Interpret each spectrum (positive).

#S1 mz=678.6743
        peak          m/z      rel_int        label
           1      55.0549            8      C4H7+
           2      56.0502            6     C3H6N+
           3      57.0707            6      C4H9+
           4      60.0451            3
           5      67.0549           10      C5H7+
           6      69.0705            5      C5H9+
           7      69.9229            8
           8      71.0861            2
           9      79.0548            8      C6H7+
          10      81.0705            7      C6H9+
          11      82.0656           32     C5H8N+
          12      83.0860            4
          13      93.0703            5      C7H9+
          14      95.0857            5     C7H11+
          15      96.0812            5    C6H10N+
          16     107.0857            2
          17     109.1015            2
          18     184.0738            4
          19     264.2682           26   C18H34N+
          20     265.2720            5
          21     280.2991           10   C19H38N+
          22     282.2788            2
          23     292.2992          100   C20H38N+
          24     293.3029           22
          25     310.3095            7  C20H40NO+
          26     660.6656            6 C44H86NO2+
          27     661.6685            5
Best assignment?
Likely formula C44H87NO3 ([M+H]+, ion C44H88NO3+). Likely class: Sphingolipids. Retention 4.6 min.

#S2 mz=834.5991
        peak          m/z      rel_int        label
           1      60.0814            6    C3H10N+
           2      71.0735            4
           3      86.0968           34    C5H12N+
           4      98.9845            4
           5     104.1072            2
           6     124.9998           25   C2H6O4P+
           7     184.0732          100 C5H15NO4P+
           8     185.0768            4
Identity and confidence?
Fragments are those of a phosphatidylcholine. Mass fits PC 40:6, C48H84NO8P, as [M+H]+. Retention 4.6 min.

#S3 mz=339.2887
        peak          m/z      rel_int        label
           1      55.0550           38      C4H7+
           2      56.0583            5
           3      57.0341           26     C3H5O+
           4      57.0706           36      C4H9+
           5      67.0547           47      C5H7+
           6      69.0705           62      C5H9+
           7      71.0861           18     C5H11+
           8      79.0546            8      C6H7+
           9      81.0704           46      C6H9+
          10      82.0737            3
          11      83.0857           35     C6H11+
          12      85.1014            6     C6H13+
          13      93.0703           20      C7H9+
          14      95.0859           47     C7H11+
          15      97.1017           27     C7H13+
          16     107.0856           15     C8H11+
          17     109.1013           23     C8H13+
          18     111.1170            8     C8H15+
          19     121.1015            9     C9H13+
          20     123.1162            6     C9H15+
          21     135.1164           13    C10H15+
          22     149.1319            6    C11H17+
          23     265.2500            4
          24     337.2725           15
          25     339.2887          100 C21H39O3+ precursor
What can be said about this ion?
Likely formula C21H40O4 ([M+H-H2O]+, ion C21H39O3+). Retention 4.6 min.

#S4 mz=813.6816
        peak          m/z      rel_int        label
           1      60.0814            5    C3H10N+
           2      71.0735            3
           3      86.0968           29    C5H12N+
           4      87.1000            2
           5      98.9845            4
           6     104.1073            2
           7     124.9998           21   C2H6O4P+
           8     184.0732          100 C5H15NO4P+
           9     185.0767            8
          10     186.0774            2
Identity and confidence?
[M+H]+ of SM 42:2;O2, C47H93N2O6P (rule-based lipid annotation). Retention 4.6 min.

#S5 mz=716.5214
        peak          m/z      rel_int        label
           1      55.0549           11      C4H7+
           2      57.0706           25      C4H9+
           3      67.0548           39      C5H7+
           4      69.0704           15      C5H9+
           5      71.0860           17     C5H11+
           6      79.0547            9      C6H7+
           7      81.0703           37      C6H9+
           8      83.0859            9     C6H11+
           9      85.1016            9     C6H13+
          10      86.0970            6    C5H12N+
          11      91.0545            5      C7H7+
          12      93.0702            8      C7H9+
          13      95.0858           34     C7H11+
          14      97.1016            4     C7H13+
          15     105.0703            2
          16     107.0856            4     C8H11+
          17     109.1012           12     C8H13+
          18     119.0857            2
          19     121.1012            4
          20     123.1168            4     C9H15+
          21     124.9997            3
          22     133.1010            3
          23     184.0730           20 C5H15NO4P+
          24     306.2772            5
          25     313.2747            2
          26     575.5022          100  C37H67O4+
          27     576.5056           38
          28     577.5147           13
Which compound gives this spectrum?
Composition C39H75NO8P+; not identified further. Retention 4.6 min.

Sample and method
Source: Mus musculus
MS platform: Q Exactive Plus
Preparation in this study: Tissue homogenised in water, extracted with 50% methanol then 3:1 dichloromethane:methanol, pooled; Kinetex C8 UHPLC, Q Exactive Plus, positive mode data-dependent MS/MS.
Sample: health: healthy; method: C8 column, positive mode, Q Exactive Plus; treatment: uninfected, no treatment; material: liver; time: 17 days after infection; strain: C3H/HeJ
Dataset: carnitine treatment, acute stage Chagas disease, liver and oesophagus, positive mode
